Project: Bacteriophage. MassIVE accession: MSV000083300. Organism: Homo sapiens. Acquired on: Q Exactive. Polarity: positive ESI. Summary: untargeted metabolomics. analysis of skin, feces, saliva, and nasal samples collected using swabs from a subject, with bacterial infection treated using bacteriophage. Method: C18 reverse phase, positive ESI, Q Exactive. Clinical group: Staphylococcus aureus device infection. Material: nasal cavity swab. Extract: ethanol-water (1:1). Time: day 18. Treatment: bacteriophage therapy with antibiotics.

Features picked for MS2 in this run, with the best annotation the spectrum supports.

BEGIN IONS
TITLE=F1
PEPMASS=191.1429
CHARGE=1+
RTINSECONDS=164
105.0699 15 C8H9+ (C5H10O lost)
107.0856 18 C8H11+ (C5H8O lost)
109.1012 14 C8H13+ (C5H6O lost)
121.1012 13 C9H13+ (C4H6O lost)
131.0856 25 C10H11+ (C3H8O lost)
133.1012 55 C10H13+ (C3H6O lost)
135.0804 31 C9H11O+ (C4H8 lost)
149.1325 17 C11H17+ (C2H2O lost)
173.1326 47 C13H17+ (H2O lost)
191.1430 100 C13H19O+ precursor
END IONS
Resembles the [M+H]+ spectrum of b-Caryophyllene oxide (C=C1CCC2OC2(C)CCC2C1CC2(C)C, m/z 221.1900); the precursor differs by -C2H6. (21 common, 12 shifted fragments) That gives C13H18O ([M+H]+). The link is tentative.

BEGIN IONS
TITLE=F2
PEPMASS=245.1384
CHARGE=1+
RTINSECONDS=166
55.0548 18 C4H7+
57.0340 18 C3H5O+
67.0546 12 C5H7+
83.0857 26 C6H11+
97.1012 85 C7H13+
107.0856 21 C8H11+
125.0962 100 C8H13O+
171.1020 14 C9H15O3+ (C3H6O2 lost)
189.1122 84 C9H17O4+ (C3H4O lost)
245.1380 71 C12H21O5+ precursor
END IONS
Level 3: related to the [M+H]+ ion of Diethyl 2-methyl-3-oxosuccinate, CCOC(=O)C(=O)C(C)C(=O)OCC, with +C3H6 (+42.0470 Da). (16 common, 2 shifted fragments) That gives C12H20O5 ([M+H]+). The formula is firmer than the structure.

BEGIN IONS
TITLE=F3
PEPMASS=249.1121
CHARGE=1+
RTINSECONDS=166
129.0699 7 C10H9+
131.0856 11 C10H11+
157.0650 6 C11H9O+ (C3H8O3 lost)
159.0806 24 C11H11O+ (C3H6O3 lost)
161.0961 7 C11H13O+ (C3H4O3 lost)
187.0754 19 C12H11O2+ (C2H6O2 lost)
189.0910 10 C12H13O2+ (C2H4O2 lost)
204.0783 11 C12H12O3+•
231.1019 7 C14H15O3+ (H2O lost)
249.1122 100 C14H17O4+ precursor
END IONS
Composition C14H17O4+; not identified further.

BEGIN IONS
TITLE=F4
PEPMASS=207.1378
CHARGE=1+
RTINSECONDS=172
71.0494 4 C4H7O+
107.0855 4 C8H11+
119.0855 4 C9H11+ (C4H8O2 lost)
121.0647 5 C8H9O+ (C5H10O lost)
137.0960 3 C9H13O+ (C4H6O lost)
147.1168 4 C11H15+ (C2H4O2 lost)
149.0961 18 C10H13O+ (C3H6O lost)
165.1273 4 C11H17O+ (C2H2O lost)
189.1273 12 C13H17O+ (H2O lost)
207.1379 100 C13H19O2+ precursor
END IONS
C13H19O2+; most likely C13H18O2 as [M+H]+. No structure assigned.
Candidates for C13H18O2 [M+H]+, with the chance of each: 4-Oxo-b-ionone, CC(=O)C=CC1=C(C)C(=O)CCC1(C)C (0.07); CC1=CCC2(O1)C(C)=CC(=O)CC2(C)C (0.06); 3,5,5-trimethyl-4-[(E)-3-oxobut-1-enyl]cyclohex-3-en-1-one, CC(=O)C=CC1=C(C)CC(=O)CC1(C)C (0.05); other (0.82)

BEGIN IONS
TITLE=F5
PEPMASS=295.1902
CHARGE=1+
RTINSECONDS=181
95.0857 33 C7H11+
99.0440 37 C5H7O2+
99.0805 32 C6H11O+
109.0648 30 C7H9O+
123.0804 25 C8H11O+
125.0598 33 C7H9O2+
125.0961 100 C8H13O+
135.0804 38 C9H11O+
277.1794 27 C17H25O3+ (H2O lost)
295.1886 47 C17H27O4+ precursor
END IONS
C17H27O4+; most likely C17H26O4 as [M+H]+. No structure assigned.

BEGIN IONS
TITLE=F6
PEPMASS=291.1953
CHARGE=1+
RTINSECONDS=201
99.0440 52 C5H7O2+
109.1012 33 C8H13+
133.1011 26 C10H13+
135.0803 33 C9H11O+
137.0960 27 C9H13O+
145.1010 22 C11H13+
147.1167 100 C11H15+
163.1116 24 C11H15O+
273.1846 31 C18H25O2+ (H2O lost)
291.1952 39 C18H27O3+ precursor
END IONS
Composition C18H27O3+; not identified further.

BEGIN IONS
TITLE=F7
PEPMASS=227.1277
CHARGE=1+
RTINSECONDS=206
67.0546 16 C5H7+
93.0699 20 C7H9+
95.0856 24 C7H11+
107.0856 25 C8H11+
109.1013 17 C8H13+
125.0960 31 C8H13O+
135.1167 43 C10H15+ (C2H4O4 lost)
145.1009 25 C11H13+ (CH6O4 lost)
163.1116 76 C11H15O+ (CH2O2 + H2O lost)
227.1274 100 C12H19O4+ precursor
END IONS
C12H19O4+; most likely C12H18O4 as [M+H]+. No structure assigned.

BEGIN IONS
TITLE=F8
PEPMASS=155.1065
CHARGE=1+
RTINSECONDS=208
55.0547 22 C4H7+
67.0545 40 C5H7+ (C4H8O2 lost)
71.0494 25 C4H7O+ (C5H8O lost)
71.0858 42 C5H11+ (C4H4O2 lost)
85.0285 32 C4H5O2+ (C5H10 lost)
93.0698 18 C7H9+ (C2H6O2 lost)
95.0855 100 C7H11+ (C2H4O2 lost)
99.0804 20 C6H11O+ (C3H4O lost)
109.1011 41 C8H13+ (CH2O2 lost)
127.1116 13 C8H15O+ (CO lost)
END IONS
Composition C9H15O2+; not identified further.

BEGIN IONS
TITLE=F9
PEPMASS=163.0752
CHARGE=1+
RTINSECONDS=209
91.0542 3 C7H7+ (C3H4O2 lost)
93.0700 3 C7H9+ (C3H2O2 lost)
105.0335 39 C7H5O+ (C3H6O lost)
107.0856 4 C8H11+ (C2O2 lost)
115.0541 3 C9H7+ (CH4O2 lost)
117.0698 25 C9H9+ (CH2O2 lost)
119.0491 49 C8H7O+ (C2H4O lost)
145.0647 64 C10H9O+ (H2O lost)
145.1010 4
163.0753 100 C10H11O2+ precursor
END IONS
Composition C10H11O2+; not identified further.

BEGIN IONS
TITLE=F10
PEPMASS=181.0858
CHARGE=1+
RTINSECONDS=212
93.0699 13 C7H9+ (C3H4O3 lost)
95.0492 8 C6H7O+ (C4H6O2 lost)
99.0440 42 C5H7O2+ (C5H6O lost)
107.0491 10 C7H7O+ (C3H6O2 lost)
107.0855 17 C8H11+ (C2H2O3 lost)
121.0647 26 C8H9O+ (C2H4O2 lost)
121.1011 14
135.0803 100 C9H11O+ (CH2O2 lost)
163.0753 49 C10H11O2+ (H2O lost)
181.0858 38 C10H13O3+ precursor
END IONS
Composition C10H13O3+; not identified further.

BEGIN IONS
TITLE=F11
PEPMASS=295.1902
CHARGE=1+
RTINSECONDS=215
71.0494 10 C4H7O+
95.0854 10 C7H11+
121.1011 10 C9H13+
125.0596 29 C7H9O2+
127.1116 24 C8H15O+
163.1116 16 C11H15O+
181.1221 11 C11H17O2+
191.1064 17 C12H15O2+
209.1171 100 C12H17O3+ (C5H10O lost)
295.1891 10 C17H27O4+ precursor
END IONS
Composition C17H27O4+; not identified further.

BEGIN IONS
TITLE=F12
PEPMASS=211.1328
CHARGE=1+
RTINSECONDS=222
55.0547 25 C4H7+
85.0648 69 C5H9O+
99.0440 100 C5H7O2+
101.0597 36 C5H9O2+
105.0698 26 C8H9+
113.0595 46 C6H9O2+ (C6H10O lost)
125.0960 38 C8H13O+ (C4H6O2 lost)
133.1011 61 C10H13+ (C2H6O3 lost)
175.1118 36 C12H15O+ (2 H2O lost)
193.1221 41 C12H17O2+ (H2O lost)
END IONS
Composition C12H19O3+; not identified further.

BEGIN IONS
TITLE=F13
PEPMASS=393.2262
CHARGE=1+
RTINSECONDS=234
95.0854 13 C7H11+
99.0440 23 C5H7O2+
107.0856 19 C8H11+
109.0648 15 C7H9O+
123.0806 16 C8H11O+
125.0961 20 C8H13O+
127.1116 24 C8H15O+
155.1067 15 C9H15O2+
163.1113 15 C11H15O+
393.2232 100 C20H34NaO6+ precursor
END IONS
Composition C20H34NaO6+; not identified further. Another ion of the same compound would help confirm this.

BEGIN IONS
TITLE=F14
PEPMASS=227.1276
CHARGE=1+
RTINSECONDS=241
55.0547 13 C4H7+
67.0545 12 C5H7+
81.0700 10 C6H9+
83.0857 8 C6H11+
97.1011 34 C7H13+
107.0855 14 C8H11+
109.1012 20 C8H13+
125.0960 50 C8H13O+
189.1118 24 C9H17O4+ (C3H2 lost)
227.1274 100 C12H19O4+ precursor
END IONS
Composition C12H19O4+; not identified further.

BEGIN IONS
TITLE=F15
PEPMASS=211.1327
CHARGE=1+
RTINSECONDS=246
55.0547 40 C4H7+
81.0336 75 C5H5O+
83.0492 48 C5H7O+
83.0856 54 C6H11+
95.0491 37 C6H7O+
105.0698 30 C8H9+
107.0854 36 C8H11+
111.0439 100 C6H7O2+
193.1221 64 C12H17O2+ (H2O lost)
211.1324 81 C12H19O3+ precursor
END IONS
Composition C12H19O3+; not identified further.

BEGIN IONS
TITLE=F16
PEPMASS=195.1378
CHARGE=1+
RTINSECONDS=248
81.0700 90 C6H9+
85.0649 51 C5H9O+
93.0699 79 C7H9+
95.0855 50 C7H11+
107.0855 59 C8H11+ (C4H8O2 lost)
121.1010 48 C9H13+ (C3H6O2 lost)
135.1167 100 C10H15+ (C2H4O2 lost)
149.0962 56 C10H13O+ (C2H6O lost)
149.1322 45 C11H17+ (CH2O2 lost)
195.1380 94 C12H19O2+ precursor
END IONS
Composition C12H19O2+; not identified further.

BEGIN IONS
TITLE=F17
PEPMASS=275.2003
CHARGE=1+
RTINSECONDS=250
91.0543 8 C7H7+
105.0700 11 C8H9+
119.0854 10 C9H11+
131.0855 8 C10H11+
133.1011 16 C10H13+
147.1167 28 C11H15+
159.1169 9 C12H15+
179.1065 17 C11H15O2+ (C7H12 lost)
257.1897 13 C18H25O+ (H2O lost)
275.2004 100 C18H27O2+ precursor
END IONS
Composition C18H27O2+; not identified further. Class: Fatty Acyls.

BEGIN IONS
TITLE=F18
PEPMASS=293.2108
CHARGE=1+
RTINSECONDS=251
81.0699 30 C6H9+
93.0699 27 C7H9+
95.0489 26 C6H7O+
95.0854 30 C7H11+
107.0855 33 C8H11+
127.1115 30 C8H15O+
149.0961 31 C10H13O+
151.1115 47 C10H15O+
275.2006 64 C18H27O2+ (H2O lost)
293.2108 100 C18H29O3+ precursor
END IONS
Composition C18H29O3+; not identified further.

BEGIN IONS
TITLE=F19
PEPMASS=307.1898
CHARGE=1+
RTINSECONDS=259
95.0855 17 C7H11+
107.0856 18 C8H11+
109.1010 15 C8H13+
127.1120 15 C8H15O+
137.0963 28 C9H13O+
149.0597 47 C9H9O2+
163.0755 33 C10H11O2+
205.1223 37 C13H17O2+
289.1800 56 C18H25O3+ (H2O lost)
307.1890 100 C18H27O4+ precursor
END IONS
Tentative composition C18H27O4+.

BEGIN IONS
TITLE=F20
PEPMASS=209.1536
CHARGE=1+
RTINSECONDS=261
71.0495 52 C4H7O+
93.0700 38 C7H9+
107.0855 40 C8H11+
121.1011 41 C9H13+ (C4H8O2 lost)
123.0805 100 C8H11O+ (C5H10O lost)
133.1013 53 C10H13+ (C3H8O2 lost)
151.1119 96 C10H15O+ (C3H6O lost)
173.1324 39 C13H17+ (2 H2O lost)
191.1431 42 C13H19O+ (H2O lost)
209.1530 82 C13H21O2+ precursor
END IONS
Composition C13H21O2+; not identified further.

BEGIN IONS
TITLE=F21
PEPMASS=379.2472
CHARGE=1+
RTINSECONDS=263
99.0805 18 C6H11O+
105.0333 18 C7H5O+
107.0855 19 C8H11+
125.0598 23 C7H9O2+
125.0962 21 C8H13O+
163.0744 28 C10H11O2+
183.1372 36 C11H19O2+
209.1173 100 C12H17O3+
361.2381 16 C22H33O4+ (H2O lost)
379.2475 52 C22H35O5+ precursor
END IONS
Composition C22H35O5+; not identified further.

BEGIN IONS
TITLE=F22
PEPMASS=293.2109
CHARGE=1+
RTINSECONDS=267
67.0546 20 C5H7+
81.0701 26 C6H9+
95.0492 28 C6H7O+
95.0856 28 C7H11+
107.0855 21 C8H11+
109.1013 28 C8H13+
149.0963 24 C10H13O+
151.1120 49 C10H15O+
275.2006 58 C18H27O2+ (H2O lost)
293.2106 100 C18H29O3+ precursor
END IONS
Composition C18H29O3+; not identified further.

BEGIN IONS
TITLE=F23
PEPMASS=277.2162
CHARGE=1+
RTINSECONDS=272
67.0546 38 C5H7+
79.0545 24 C6H7+
81.0700 29 C6H9+
93.0699 51 C7H9+
107.0856 31 C8H11+
109.1012 47 C8H13+
121.1011 26 C9H13+
135.1169 29 C10H15+
149.1326 24 C11H17+
277.2163 100 C18H29O2+ precursor
END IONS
Composition C18H29O2+; not identified further.

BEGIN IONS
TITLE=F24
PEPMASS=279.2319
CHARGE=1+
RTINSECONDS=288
57.0704 100 C4H9+
67.0546 63 C5H7+
81.0700 89 C6H9+
95.0855 76 C7H11+
107.0855 37 C8H11+
109.1012 55 C8H13+
121.1012 37 C9H13+
127.1117 55 C8H15O+
135.1168 40 C10H15+
279.2315 99 C18H31O2+ precursor
END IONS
Composition C18H31O2+; not identified further.

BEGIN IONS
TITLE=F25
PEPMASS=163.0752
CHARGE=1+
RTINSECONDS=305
105.0335 100 C7H5O+ (C3H6O lost)
119.0491 13 C8H7O+ (C2H4O lost)
163.0753 43 C10H11O2+ precursor
END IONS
Composition C10H11O2+; not identified further.

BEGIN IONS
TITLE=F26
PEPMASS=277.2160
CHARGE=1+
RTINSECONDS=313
67.0545 22 C5H7+
79.0544 24 C6H7+
81.0700 35 C6H9+
93.0699 49 C7H9+
95.0855 25 C7H11+
107.0854 38 C8H11+
121.1011 34 C9H13+
135.1167 24 C10H15+
149.1326 24 C11H17+
277.2161 100 C18H29O2+ precursor
END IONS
Composition C18H29O2+; not identified further.

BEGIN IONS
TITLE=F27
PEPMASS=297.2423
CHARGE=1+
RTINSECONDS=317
67.0546 61 C5H7+
81.0700 91 C6H9+
95.0855 88 C7H11+
97.1013 78 C7H13+
109.1011 59 C8H13+
121.1013 47 C9H13+
125.0960 63 C8H13O+
183.1379 61 C11H19O2+
189.1122 52
279.2319 100 C18H31O2+ (H2O lost)
END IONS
Composition C18H33O3+; not identified further.

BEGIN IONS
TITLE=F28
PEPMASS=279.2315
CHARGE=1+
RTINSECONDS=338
57.0703 31 C4H9+
67.0545 86 C5H7+
81.0700 100 C6H9+
95.0854 88 C7H11+
109.1011 92 C8H13+
123.1167 42 C9H15+
127.1116 14 C8H15O+
135.1167 12 C10H15+
169.1221 44 C10H17O2+
279.2316 64 C18H31O2+ precursor
END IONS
Composition C18H31O2+; not identified further.

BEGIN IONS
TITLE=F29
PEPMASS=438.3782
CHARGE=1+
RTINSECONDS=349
57.0703 60 C4H9+
71.0858 62 C5H11+
85.1012 45 C6H13+
89.0597 100
99.1168 7 C7H15+
113.1324 6 C8H17+
133.0859 66
177.1120 12
239.1489 38 C10H23O6+
421.3522 28 C23H49O6+ (NH3 lost)
END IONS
C23H52NO6+; most likely C23H48O6 as [M+NH4]+. No structure assigned.
Candidates for C23H48O6 [M+NH4]+, with the chance of each: 2-[2-[2-[2-(2-tridecoxyethoxy)ethoxy]ethoxy]ethoxy]ethanol, CCCCCCCCCCCCCOCCOCCOCCOCCOCCO (0.30); other (0.70)

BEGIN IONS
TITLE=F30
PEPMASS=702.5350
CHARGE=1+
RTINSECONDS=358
57.0703 25 C4H9+
71.0858 26 C5H11+
73.0651 8 C4H9O+
85.1013 16 C6H13+
87.0440 10 C4H7O2+
89.0597 100 C4H9O2+
117.0909 6 C6H13O2+
131.0701 4 C6H11O3+
133.0859 64 C6H13O3+
177.1121 18 C8H17O4+
END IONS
C35H76NO12+; most likely C35H72O12 as [M+NH4]+. No structure assigned.
Candidates for C35H72O12 [M+NH4]+, with the chance of each: CCCCCCCCCCCCCOCCOCCOCCOCCOCCOCCOCCOCCOCCOCCOCCO (0.30); CC(C)CCCCCCCCCCOCCOCCOCCOCCOCCOCCOCCOCCOCCOCCOCCO (0.08); other (0.62)

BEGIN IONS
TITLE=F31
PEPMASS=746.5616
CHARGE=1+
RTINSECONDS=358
57.0704 22 C4H9+
71.0858 26 C5H11+
73.0651 7 C4H9O+
85.1013 17 C6H13+
87.0441 12 C4H7O2+
89.0598 100 C4H9O2+
117.0911 8 C6H13O2+
131.0705 4
133.0859 57 C6H13O3+
177.1120 16 C8H17O4+
END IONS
C37H80NO13+; most likely C37H76O13 as [M+NH4]+. No structure assigned.
Candidates for C37H76O13 [M+NH4]+, with the chance of each: CCCCCCCCCCCCCOCCOCCOCCOCCOCCOCCOCCOCCOCCOCCOCCOCCO (0.30); CC(C)CCCCCCCCCCOCCOCCOCCOCCOCCOCCOCCOCCOCCOCCOCCOCCO (0.06); other (0.64)

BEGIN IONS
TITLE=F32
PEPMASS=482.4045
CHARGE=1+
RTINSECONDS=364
57.0704 25 C4H9+
71.0858 26 C5H11+
73.0650 3
85.1013 20 C6H13+
89.0597 100
133.0859 57
177.1121 15
283.1751 22 C12H27O7+
465.3786 10 C25H53O7+ (NH3 lost)
END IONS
C25H56NO7+; most likely C25H52O7 as [M+NH4]+. No structure assigned.
Candidates for C25H52O7 [M+NH4]+, with the chance of each: CCCCCCCCCCCCCOCCOCCOCCOCCOCCOCCO (0.30); CC(C)CCCCCCCCCCOCCOCCOCCOCCOCCOCCO (0.11); other (0.59)

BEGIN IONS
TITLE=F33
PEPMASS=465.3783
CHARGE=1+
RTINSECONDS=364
57.0703 32 C4H9+
71.0858 36 C5H11+
73.0650 5 C4H9O+
85.1013 24 C6H13+
89.0597 100
95.0855 3
107.0700 3
133.0859 45
177.1124 9
283.1754 5 C12H27O7+
END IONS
C25H53O7+; most likely C25H52O7 as [M+H]+. No structure assigned.
Candidates for C25H52O7 [M+H]+, with the chance of each: CCCCCCCCCCCCCOCCOCCOCCOCCOCCOCCO (0.30); CC(C)CCCCCCCCCCOCCOCCOCCOCCOCCOCCO (0.12); other (0.58)

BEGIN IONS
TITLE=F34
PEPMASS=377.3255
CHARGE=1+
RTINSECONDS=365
57.0704 31 C4H9+
71.0858 35 C5H11+
85.1012 20 C6H13+
89.0597 100
107.0702 8 C4H11O3+
133.0858 42
151.0965 8 C6H15O4+
177.1120 7
195.1226 42 C8H19O5+
377.3248 6 C21H45O5+ precursor
END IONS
Composition C21H45O5+; not identified further.

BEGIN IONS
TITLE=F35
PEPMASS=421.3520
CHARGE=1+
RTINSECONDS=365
57.0704 30 C4H9+
71.0858 31 C5H11+
73.0651 3
85.1012 22 C6H13+
89.0597 100
107.0704 3
133.0859 46
151.0966 3
177.1121 7
239.1489 12 C10H23O6+
END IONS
C23H49O6+; most likely C23H48O6 as [M+H]+. No structure assigned.
Candidates for C23H48O6 [M+H]+, with the chance of each: 2-[2-[2-[2-(2-tridecoxyethoxy)ethoxy]ethoxy]ethoxy]ethanol, CCCCCCCCCCCCCOCCOCCOCCOCCOCCO (0.48); other (0.52)

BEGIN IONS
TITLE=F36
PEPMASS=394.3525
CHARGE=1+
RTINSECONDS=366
57.0704 27 C4H9+
71.0858 29 C5H11+
85.1013 23 C6H13+
89.0597 100
107.0703 9 C4H11O3+
133.0858 49
151.0966 7 C6H15O4+
177.1119 10
195.1225 62 C8H19O5+
377.3260 27 C21H45O5+ (NH3 lost)
END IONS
C21H48NO5+; most likely C21H44O5 as [M+NH4]+. No structure assigned.
Candidates for C21H44O5 [M+NH4]+, with the chance of each: 2-[2-[2-(2-tridecoxyethoxy)ethoxy]ethoxy]ethanol, CCCCCCCCCCCCCOCCOCCOCCOCCO (0.30); 2-[2-[2-[2-(11-methyldodecoxy)ethoxy]ethoxy]ethoxy]ethanol, CC(C)CCCCCCCCCCOCCOCCOCCOCCO (0.05); other (0.65)

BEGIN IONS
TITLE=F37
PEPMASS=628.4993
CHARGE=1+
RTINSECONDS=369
57.0704 40 C4H9+
59.0496 7
71.0858 47 C5H11+
73.0652 8 C4H9O+
85.1012 34 C6H13+
87.0441 7 C4H7O2+
89.0597 100 C4H9O2+
117.0908 6 C6H13O2+
133.0858 72 C6H13O3+
177.1118 21 C8H17O4+
END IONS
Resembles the [M+NH4]+ spectrum of Polidocanol (CCCCCCCCCCCCOCCOCCOCCOCCOCCOCCOCCOCCOCCO, m/z 600.4681); the precursor differs by +C2H4. (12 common, 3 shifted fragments) Ion C32H70NO10+, neutral C32H66O10. Probably C2H4 more (chain two carbons longer, or two methyls); the site is not known. The link is tentative.

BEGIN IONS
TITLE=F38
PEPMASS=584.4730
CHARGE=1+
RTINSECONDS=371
57.0703 37 C4H9+
59.0496 10 C3H7O+
71.0859 34 C5H11+
85.1012 34 C6H13+
87.0439 7 C4H7O2+
89.0597 100 C4H9O2+
103.0751 9 C5H11O2+
133.0858 60 C6H13O3+
177.1118 22 C8H17O4+
371.2289 13
END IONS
C30H66NO9+; most likely C30H62O9 as [M+NH4]+. No structure assigned.
Candidates for C30H62O9 [M+NH4]+, with the chance of each: CCCCCCCCCCCCCCOCCOCCOCCOCCOCCOCCOCCOCCO (0.50); other (0.50)

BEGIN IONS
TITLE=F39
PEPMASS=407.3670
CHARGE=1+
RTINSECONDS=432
81.0700 24 C6H9+
95.0855 51 C7H11+
107.0854 27 C8H11+
109.1012 40 C8H13+
121.1012 31 C9H13+
123.1170 27 C9H15+
135.1165 25 C10H15+
149.1326 25 C11H17+
189.1635 21 C14H21+
407.3667 100 C30H47+ precursor
END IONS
Composition C30H47+; not identified further.

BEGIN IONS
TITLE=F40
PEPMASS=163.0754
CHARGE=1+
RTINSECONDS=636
105.0336 100 C7H5O+ (C3H6O lost)
116.9666 4
139.9822 10
163.0751 26 C10H11O2+ precursor
END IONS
Composition C10H11O2+; not identified further.
Candidates for C10H10O2 [M+H]+, with the chance of each: Allyl benzoate, C=CCOC(=O)c1ccccc1 (0.30); Benzoylacetone, CC(=O)CC(=O)c1ccccc1 (0.17); other (0.53)
